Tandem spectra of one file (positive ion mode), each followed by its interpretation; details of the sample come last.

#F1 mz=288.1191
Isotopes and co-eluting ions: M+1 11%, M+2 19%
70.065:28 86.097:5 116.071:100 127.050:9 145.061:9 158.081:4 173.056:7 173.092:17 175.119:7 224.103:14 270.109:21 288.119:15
Ion C11H18N3O6+, likely [M+H]+ of C11H17N3O6; structure open. tR 91 s. CE 30.
Structure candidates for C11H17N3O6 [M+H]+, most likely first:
- Asp-Gly-Pro, NC(CC(=O)O)C(=O)NCC(=O)N1CCCC1C(=O)O: 0.27
- NC(CC(=O)NCC(=O)N1CCCC1C(=O)O)C(=O)O (in silico): 0.09
- other: 0.64
Annotated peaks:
- 70.065 C4H8N+
- 86.097 C5H12N+
- 116.071 C5H10NO2+ (C6H8N2O4 lost)
- 127.050 C5H7N2O2+ (C6H11NO4 lost)
- 145.061 C5H9N2O3+ (C6H9NO3 lost)
- 158.081 C7H12NO3+ (C4H6N2O3 lost)
- 173.056 C6H9N2O4+ (C5H9NO2 lost)
- 173.092 C7H13N2O3+ (C4H5NO3 lost)
- 224.103 C10H14N3O3+ (CH2O2 + H2O lost)
- 270.109 C11H16N3O5+ (H2O lost)
- 288.119 C11H18N3O6+ precursor

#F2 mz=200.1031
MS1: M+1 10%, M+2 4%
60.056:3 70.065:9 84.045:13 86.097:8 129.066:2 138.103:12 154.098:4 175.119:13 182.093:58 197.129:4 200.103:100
Ion formula C8H14N3O3+; adduct and structure open. tR 92 s. CE 30.
Annotated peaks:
- 70.065 C4H8N+ (C4H6N2O3 lost)
- 84.045 C4H6NO+ (C4H8N2O2 lost)
- 86.097 C5H12N+ (C3H2N2O3 lost)
- 129.066 C5H9N2O2+ (C3H5NO lost)
- 138.103 C7H12N3+ (CH2O3 lost)
- 154.098 C7H12N3O+ (CH2O2 lost)
- 182.093 C8H12N3O2+ (H2O lost)
- 200.103 C8H14N3O3+ precursor

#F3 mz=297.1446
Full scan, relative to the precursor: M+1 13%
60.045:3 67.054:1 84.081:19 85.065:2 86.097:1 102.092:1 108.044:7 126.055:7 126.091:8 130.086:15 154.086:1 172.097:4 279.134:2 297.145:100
Ion formula C14H21N2O5+; adduct and structure open. Likely class: Carboxylic acids and derivatives. tR 92 s. CE 30.
Structure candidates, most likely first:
- CC(=O)NC(CCCC[n+]1ccc(CO)c(O)c1)C(=O)O as [M]+: 0.10
- CC(=O)NC(CCCC[n+]1cc(O)cc(CO)c1)C(=O)O as [M]+: 0.08
- CC(=O)NC(CCCC[n+]1cc([O-])ccc1CO)C(=O)O as [M]+: 0.07
- other: 0.75
Annotated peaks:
- 60.045 C2H6NO+
- 67.054 C5H7+
- 84.081 C5H10N+
- 85.065 C5H9O+
- 86.097 C5H12N+
- 102.092 C5H12NO+ (C9H9NO4 lost)
- 108.044 C6H6NO+ (C8H15NO4 lost)
- 126.055 C6H8NO2+ (C8H13NO3 lost)
- 126.091 C7H12NO+ (C7H9NO4 lost)
- 130.086 C6H12NO2+ (C8H9NO3 lost)
- 154.086 C8H12NO2+ (C6H9NO3 lost)
- 172.097 C8H14NO3+ (C6H7NO2 lost)
- 279.134 C14H19N2O4+ (H2O lost)
- 297.145 C14H21N2O5+ precursor

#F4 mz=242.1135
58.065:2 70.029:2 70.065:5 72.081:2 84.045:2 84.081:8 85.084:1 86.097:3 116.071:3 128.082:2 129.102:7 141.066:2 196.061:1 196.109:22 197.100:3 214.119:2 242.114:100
Ion formula C10H16N3O4+; adduct and structure open. tR 93 s. CE 30.
Structure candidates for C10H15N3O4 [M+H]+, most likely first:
- 2-imino-3-methylene-5-(carboxy-threoninyl)pyrrolidine, C=C1CC(C(=O)NC(C(=O)O)C(C)O)NC1=N: 0.10
- other: 0.90
Annotated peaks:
- 58.065 C3H8N+ (C7H8N2O4 lost)
- 70.029 C3H4NO+ (C7H12N2O3 lost)
- 70.065 C4H8N+ (C6H8N2O4 lost)
- 72.081 C4H10N+ (C6H6N2O4 lost)
- 84.045 C4H6NO+ (C6H10N2O3 lost)
- 84.081 C5H10N+ (C5H6N2O4 lost)
- 86.097 C5H12N+ (C5H4N2O4 lost)
- 116.071 C5H10NO2+ (C5H6N2O2 lost)
- 128.082 C5H10N3O+ (C5H6O3 lost)
- 129.102 C6H13N2O+ (C4H3NO3 lost)
- 141.066 C6H9N2O2+ (C4H7NO2 lost)
- 196.061 C9H10NO4+ (CH6N2 lost)
- 196.109 C9H14N3O2+ (CH2O2 lost)
- 214.119 C9H16N3O3+ (CO lost)
- 242.114 C10H16N3O4+ precursor

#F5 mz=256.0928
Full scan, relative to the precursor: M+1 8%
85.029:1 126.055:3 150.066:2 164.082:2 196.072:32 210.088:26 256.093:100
Ion formula C10H14N3O5+; adduct and structure open. tR 94 s. CE 30.
Annotated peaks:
- 85.029 C4H5O2+ (C6H9N3O3 lost)
- 126.055 C6H8NO2+ (C4H6N2O3 lost)
- 150.066 C7H8N3O+ (C3H6O4 lost)
- 164.082 C8H10N3O+ (C2H4O4 lost)
- 196.072 C8H10N3O3+ (C2H4O2 lost)
- 210.088 C9H12N3O3+ (CH2O2 lost)
- 256.093 C10H14N3O5+ precursor

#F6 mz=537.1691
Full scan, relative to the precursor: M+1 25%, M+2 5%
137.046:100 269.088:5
Ion formula C20H25N8O10+; adduct and structure open. tR 95 s. CE 30.
Structure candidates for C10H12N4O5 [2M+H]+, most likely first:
- Inosine, O=c1nc[nH]c2c1ncn2C1OC(CO)C(O)C1O: 0.30
- Allopurinol riboside, OCC1OC(n2ncc3c(O)ncnc32)C(O)C1O: 0.05
- other: 0.65
Annotated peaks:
- 137.046 C5H5N4O+
- 269.088 C10H13N4O5+

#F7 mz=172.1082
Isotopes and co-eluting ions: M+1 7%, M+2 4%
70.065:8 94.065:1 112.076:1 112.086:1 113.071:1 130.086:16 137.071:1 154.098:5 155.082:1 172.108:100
Ion C7H14N3O2+, likely [M+H]+ of C7H13N3O2; structure open. tR 95 s. CE 30.
Structure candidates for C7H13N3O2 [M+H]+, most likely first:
- 2-(1-carbamimidoylpyrrolidin-2-yl)acetic acid, N=C(N)N1CCCC1CC(=O)O: 0.50
- other: 0.50
Annotated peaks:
- 70.065 C4H8N+ (C3H6N2O2 lost)
- 94.065 C6H8N+ (CH6N2O2 lost)
- 112.076 C6H10NO+ (CH4N2O lost)
- 113.071 C5H9N2O+ (C2H5NO lost)
- 130.086 C6H12NO2+ (CH2N2 lost)
- 137.071 C7H9N2O+ (H2O + NH3 lost)
- 154.098 C7H12N3O+ (H2O lost)
- 155.082 C7H11N2O2+ (NH3 lost)
- 172.108 C7H14N3O2+ precursor

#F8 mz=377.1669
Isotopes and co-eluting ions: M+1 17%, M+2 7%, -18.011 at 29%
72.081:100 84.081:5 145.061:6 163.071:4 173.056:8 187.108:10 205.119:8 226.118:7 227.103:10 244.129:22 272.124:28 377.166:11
Ion C14H25N4O8+, likely [M+H]+ of C14H24N4O8; structure open. Likely class: Polypeptides. tR 96 s. CE 30.
Annotated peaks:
- 72.081 C4H10N+
- 84.081 C5H10N+
- 145.061 C5H9N2O3+
- 163.071 C5H11N2O4+
- 173.056 C6H9N2O4+
- 187.108 C8H15N2O3+ (C6H10N2O5 lost)
- 205.119 C8H17N2O4+ (C6H8N2O4 lost)
- 226.118 C10H16N3O3+ (C4H9NO5 lost)
- 227.103 C10H15N2O4+ (C4H10N2O4 lost)
- 244.129 C10H18N3O4+ (C4H7NO4 lost)
- 272.124 C11H18N3O5+ (C3H7NO3 lost)
- 377.166 C14H25N4O8+ precursor

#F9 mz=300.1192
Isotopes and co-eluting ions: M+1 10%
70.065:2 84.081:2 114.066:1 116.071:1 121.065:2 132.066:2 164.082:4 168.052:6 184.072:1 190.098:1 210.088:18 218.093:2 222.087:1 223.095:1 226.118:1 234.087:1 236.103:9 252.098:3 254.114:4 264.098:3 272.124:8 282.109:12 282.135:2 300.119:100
Ion C12H18N3O6+, likely [M+H]+ of C12H17N3O6; structure open. tR 96 s. CE 30.
Annotated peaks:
- 70.065 C4H8N+
- 84.081 C5H10N+
- 114.066 C4H8N3O+ (C8H10O5 lost)
- 116.071 C5H10NO2+ (C7H8N2O4 lost)
- 121.065 C8H9O+ (C4H9N3O5 lost)
- 132.066 C5H10NO3+ (C7H8N2O3 lost)
- 164.082 C8H10N3O+ (C4H8O5 lost)
- 184.072 C7H10N3O3+ (C5H8O3 lost)
- 190.098 C10H12N3O+ (C2H6O5 lost)
- 210.088 C9H12N3O3+ (C3H6O3 lost)
- 218.093 C11H12N3O2+ (CH6O4 lost)
- 222.087 C10H12N3O3+ (C2H6O3 lost)
- 226.118 C10H16N3O3+ (C2H2O3 lost)
- 234.087 C11H12N3O3+ (CH6O3 lost)
- 236.103 C11H14N3O3+ (CH2O2 + H2O lost)
- 252.098 C11H14N3O4+ (CH4O2 lost)
- 254.114 C11H16N3O4+ (CH2O2 lost)
- 264.098 C12H14N3O4+ (2 H2O lost)
- 272.124 C11H18N3O5+ (CO lost)
- 282.109 C12H16N3O5+ (H2O lost)
- 300.119 C12H18N3O6+ precursor

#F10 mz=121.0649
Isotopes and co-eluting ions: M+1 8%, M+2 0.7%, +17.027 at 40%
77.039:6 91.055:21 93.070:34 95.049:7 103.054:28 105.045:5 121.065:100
Ion formula C8H9O+; adduct and structure open. tR 97 s. CE 30.
Annotated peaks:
- 77.039 C6H5+ (C2H4O lost)
- 91.055 C7H7+ (CH2O lost)
- 93.070 C7H9+ (CO lost)
- 95.049 C6H7O+ (C2H2 lost)
- 103.054 C8H7+ (H2O lost)
- 121.065 C8H9O+ precursor

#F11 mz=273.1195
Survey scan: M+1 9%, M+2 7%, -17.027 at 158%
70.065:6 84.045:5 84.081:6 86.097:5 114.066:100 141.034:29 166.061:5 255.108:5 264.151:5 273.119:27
Ion C10H17N4O5+, likely [M+H]+ of C10H16N4O5; structure open. tR 98 s. CE 30.
Annotated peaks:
- 70.065 C4H8N+
- 84.045 C4H6NO+ (C6H11N3O4 lost)
- 84.081 C5H10N+ (C5H7N3O5 lost)
- 86.097 C5H12N+ (C5H5N3O5 lost)
- 114.066 C4H8N3O+ (C6H9NO4 lost)
- 166.061 C7H8N3O2+ (C3H9NO3 lost)
- 273.119 C10H17N4O5+ precursor

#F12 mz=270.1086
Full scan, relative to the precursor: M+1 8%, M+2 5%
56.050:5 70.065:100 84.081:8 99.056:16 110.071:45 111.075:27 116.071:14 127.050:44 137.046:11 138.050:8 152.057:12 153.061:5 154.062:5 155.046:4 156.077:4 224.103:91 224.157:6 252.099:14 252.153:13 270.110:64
Ion C11H16N3O5+, likely [M+H]+ of C11H15N3O5; structure open. tR 98 s. CE 30.
Annotated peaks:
- 56.050 C3H6N+
- 70.065 C4H8N+
- 84.081 C5H10N+ (C6H6N2O5 lost)
- 99.056 C4H7N2O+ (C7H9NO4 lost)
- 110.071 C5H8N3+ (C6H8O5 lost)
- 116.071 C5H10NO2+ (C6H6N2O3 lost)
- 127.050 C5H7N2O2+ (C6H9NO3 lost)
- 155.046 C6H7N2O3+ (C5H9NO2 lost)
- 156.077 C6H10N3O2+ (C5H6O3 lost)
- 224.103 C10H14N3O3+ (CH2O2 lost)
- 252.099 C11H14N3O4+ (H2O lost)
- 270.110 C11H16N3O5+ precursor

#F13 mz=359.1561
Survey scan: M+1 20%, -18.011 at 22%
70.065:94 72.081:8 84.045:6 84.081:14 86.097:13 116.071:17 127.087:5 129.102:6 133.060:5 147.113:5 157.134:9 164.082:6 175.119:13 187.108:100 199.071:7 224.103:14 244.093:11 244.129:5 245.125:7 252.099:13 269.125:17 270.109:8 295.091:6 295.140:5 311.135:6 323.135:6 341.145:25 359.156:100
Ion C14H23N4O7+, likely [M+H]+ of C14H22N4O7; structure open. tR 98 s. CE 30.
Structure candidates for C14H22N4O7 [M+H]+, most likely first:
- CC(NC(=O)C1CCCN1C(=O)CNC(=O)C(N)CC(=O)O)C(=O)O (in silico): 0.20
- other: 0.80
Annotated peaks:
- 70.065 C4H8N+
- 72.081 C4H10N+
- 84.045 C4H6NO+
- 84.081 C5H10N+
- 86.097 C5H12N+
- 116.071 C5H10NO2+
- 127.087 C6H11N2O+
- 129.102 C6H13N2O+
- 133.060 C4H9N2O3+
- 147.113 C6H15N2O2+
- 157.134 C8H17N2O+
- 164.082 C8H10N3O+ (C6H13NO6 lost)
- 175.119 C6H15N4O2+ (C8H8O5 lost)
- 187.108 C8H15N2O3+ (C6H8N2O4 lost)
- 199.071 C8H11N2O4+ (C6H12N2O3 lost)
- 224.103 C10H14N3O3+ (C4H9NO4 lost)
- 244.093 C9H14N3O5+ (C5H9NO2 lost)
- 244.129 C10H18N3O4+ (C4H5NO3 lost)
- 245.125 C9H17N4O4+ (C5H6O3 lost)
- 252.099 C11H14N3O4+ (C3H9NO3 lost)
- 269.125 C11H17N4O4+ (C3H6O3 lost)
- 270.109 C11H16N3O5+ (C3H7NO2 lost)
- 295.140 C13H19N4O4+ (CH2O2 + H2O lost)
- 311.135 C13H19N4O5+ (CH4O2 lost)
- 323.135 C14H19N4O5+ (2 H2O lost)
- 341.145 C14H21N4O6+ (H2O lost)
- 359.156 C14H23N4O7+ precursor

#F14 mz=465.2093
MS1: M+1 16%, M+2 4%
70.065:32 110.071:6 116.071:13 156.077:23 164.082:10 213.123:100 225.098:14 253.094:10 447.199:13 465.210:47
Ion C20H29N6O7+, likely [M+H]+ of C20H28N6O7; structure open. tR 98 s. CE 30.
Structure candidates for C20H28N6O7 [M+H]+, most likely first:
- NC(CC(=O)O)C(=O)NC(Cc1cnc[nH]1)C(=O)N1CCCC1C(=O)N1CCCC1C(=O)O (in silico): 0.22
- other: 0.78
Annotated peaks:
- 70.065 C4H8N+
- 110.071 C5H8N3+
- 116.071 C5H10NO2+
- 156.077 C6H10N3O2+
- 164.082 C8H10N3O+
- 213.123 C10H17N2O3+
- 225.098 C9H13N4O3+
- 253.094 C10H13N4O4+
- 447.199 C20H27N6O6+ (H2O lost)
- 465.210 C20H29N6O7+ precursor

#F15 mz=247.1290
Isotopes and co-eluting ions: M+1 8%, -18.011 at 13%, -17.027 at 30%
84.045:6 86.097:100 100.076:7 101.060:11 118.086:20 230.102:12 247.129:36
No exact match. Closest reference: gamma-Glutamylleucine, CC(C)CC(NC(=O)CCC(N)C(=O)O)C(=O)O ([M+H]+ 261.1445), shifted by -14.0157 (-CH2). So [M+H]+ of C10H18N2O5. Reads as one CH2 fewer (demethylated form or lower homolog). Treat the relationship as a lead only. tR 99 s. CE 30.
Annotated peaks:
- 84.045 C4H6NO+ (C6H13NO4 lost)
- 86.097 C5H12N+ (C5H7NO5 lost)
- 118.086 C5H12NO2+ (C5H7NO3 lost)
- 230.102 C10H16NO5+ (NH3 lost)
- 247.129 C10H19N2O5+ precursor

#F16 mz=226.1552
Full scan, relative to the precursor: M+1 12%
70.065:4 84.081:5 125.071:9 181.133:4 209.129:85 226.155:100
Ion C11H20N3O2+, likely [M+H]+ of C11H19N3O2; structure open. Likely class: Carboxylic acids and derivatives. tR 99 s. CE 30.
Structure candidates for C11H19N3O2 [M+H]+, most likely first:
- NCCCCC1NC(=O)C2CCCN2C1=O: 0.30
- other: 0.70
Annotated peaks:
- 70.065 C4H8N+ (C7H12N2O2 lost)
- 84.081 C5H10N+ (C6H10N2O2 lost)
- 125.071 C6H9N2O+ (C5H11NO lost)
- 181.133 C10H17N2O+ (CH3NO lost)
- 209.129 C11H17N2O2+ (NH3 lost)
- 226.155 C11H20N3O2+ precursor

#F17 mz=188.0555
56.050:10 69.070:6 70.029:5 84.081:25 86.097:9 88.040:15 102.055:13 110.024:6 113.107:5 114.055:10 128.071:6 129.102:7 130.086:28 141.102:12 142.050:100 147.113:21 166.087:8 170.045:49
Ion formula C7H10NO5+; adduct and structure open. tR 99 s. CE 30.
Annotated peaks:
- 56.050 C3H6N+ (C4H4O5 lost)
- 69.070 C5H9+ (C2HNO5 lost)
- 70.029 C3H4NO+ (C4H6O4 lost)
- 88.040 C3H6NO2+ (C4H4O3 lost)
- 102.055 C4H8NO2+ (C3H2O3 lost)
- 110.024 C5H4NO2+ (C2H6O3 lost)
- 114.055 C5H8NO2+ (C2H2O3 lost)
- 142.050 C6H8NO3+ (CH2O2 lost)
- 170.045 C7H8NO4+ (H2O lost)

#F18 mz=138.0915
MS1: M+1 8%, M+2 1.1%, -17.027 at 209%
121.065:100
Ion formula C8H12NO+; adduct and structure open. Likely class: Benzene and substituted derivatives. tR 100 s. CE 30.
Annotated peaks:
- 121.065 C8H9O+ (NH3 lost)

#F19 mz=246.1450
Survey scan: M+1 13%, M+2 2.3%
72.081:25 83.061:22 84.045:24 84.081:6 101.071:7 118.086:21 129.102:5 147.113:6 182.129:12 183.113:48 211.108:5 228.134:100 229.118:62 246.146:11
Ion C10H20N3O4+, likely [M+H]+ of C10H19N3O4; structure open. Likely class: Carboxylic acids and derivatives. tR 100 s. CE 30.
Structure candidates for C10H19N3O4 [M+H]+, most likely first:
- Glutaminyl-Valine, CC(C)C(NC(=O)C(N)CCC(N)=O)C(=O)O: 0.45
- other: 0.55
Annotated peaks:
- 72.081 C4H10N+ (C6H10N2O4 lost)
- 83.061 C4H7N2+ (C6H13NO4 lost)
- 84.045 C4H6NO+ (C6H14N2O3 lost)
- 84.081 C5H10N+ (C5H10N2O4 lost)
- 101.071 C4H9N2O+ (C6H11NO3 lost)
- 118.086 C5H12NO2+ (C5H8N2O2 lost)
- 129.102 C6H13N2O+ (C4H7NO3 lost)
- 147.113 C6H15N2O2+ (C4H5NO2 lost)
- 182.129 C9H16N3O+ (CH2O2 + H2O lost)
- 183.113 C9H15N2O2+ (CH5NO2 lost)
- 211.108 C10H15N2O3+ (H2O + NH3 lost)
- 228.134 C10H18N3O3+ (H2O lost)
- 229.118 C10H17N2O4+ (NH3 lost)
- 246.146 C10H20N3O4+ precursor

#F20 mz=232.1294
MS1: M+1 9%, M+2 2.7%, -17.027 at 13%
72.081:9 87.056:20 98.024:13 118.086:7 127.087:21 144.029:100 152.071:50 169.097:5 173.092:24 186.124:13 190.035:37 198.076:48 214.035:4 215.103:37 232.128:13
Ion C9H18N3O4+, likely [M+H]+ of C9H17N3O4; structure open. Likely class: Carboxylic acids and derivatives. tR 100 s. CE 30.
Structure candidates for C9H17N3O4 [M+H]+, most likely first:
- Asn-Val, CC(C)C(NC(=O)C(N)CC(N)=O)C(=O)O: 0.49
- other: 0.51
Annotated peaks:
- 72.081 C4H10N+ (C5H8N2O4 lost)
- 87.056 C3H7N2O+ (C6H11NO3 lost)
- 98.024 C4H4NO2+ (C5H14N2O2 lost)
- 118.086 C5H12NO2+ (C4H6N2O2 lost)
- 127.087 C6H11N2O+ (C3H7NO3 lost)
- 144.029 C5H6NO4+ (C4H12N2 lost)
- 152.071 C8H10NO2+ (CH8N2O2 lost)
- 169.097 C8H13N2O2+ (CH5NO2 lost)
- 173.092 C7H13N2O3+ (C2H5NO lost)
- 186.124 C8H16N3O2+ (CH2O2 lost)
- 215.103 C9H15N2O4+ (NH3 lost)
- 232.128 C9H18N3O4+ precursor

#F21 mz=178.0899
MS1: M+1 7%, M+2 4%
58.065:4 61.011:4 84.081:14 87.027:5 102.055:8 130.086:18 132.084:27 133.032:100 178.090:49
Ion C7H16NO2S+, likely [M+H]+ of C7H15NO2S; structure open. Likely class: Carboxylic acids and derivatives. tR 101 s. CE 30.
Structure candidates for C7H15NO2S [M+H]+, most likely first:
- 2-(dimethylamino)-4-methylsulfanylbutanoic acid, CSCCC(C(=O)O)N(C)C: 0.35
- 2-(ethylamino)-4-methylsulfanylbutanoic acid, CCNC(CCSC)C(=O)O: 0.06
- other: 0.59
Annotated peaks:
- 58.065 C3H8N+ (C4H8O2S lost)
- 61.011 C2H5S+ (C5H11NO2 lost)
- 84.081 C5H10N+ (C2H6O2S lost)
- 87.027 C4H7S+ (C3H9NO2 lost)
- 102.055 C4H8NO2+ (C3H8S lost)
- 130.086 C6H12NO2+ (CH4S lost)
- 132.084 C6H14NS+ (CH2O2 lost)
- 133.032 C5H9O2S+ (C2H7N lost)
- 178.090 C7H16NO2S+ precursor

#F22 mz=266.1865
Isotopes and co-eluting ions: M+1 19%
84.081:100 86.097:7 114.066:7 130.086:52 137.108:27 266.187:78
Ion formula C14H24N3O2+; adduct and structure open. tR 101 s. CE 30.
Annotated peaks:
- 84.081 C5H10N+ (C9H14N2O2 lost)
- 86.097 C5H12N+ (C9H12N2O2 lost)
- 114.066 C4H8N3O+ (C10H16O lost)
- 130.086 C6H12NO2+ (C8H12N2 lost)
- 137.108 C8H13N2+ (C6H11NO2 lost)
- 266.187 C14H24N3O2+ precursor

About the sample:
MS platform: Thermo Q Exactive Orbitrap
Run type: pooled QC
Sample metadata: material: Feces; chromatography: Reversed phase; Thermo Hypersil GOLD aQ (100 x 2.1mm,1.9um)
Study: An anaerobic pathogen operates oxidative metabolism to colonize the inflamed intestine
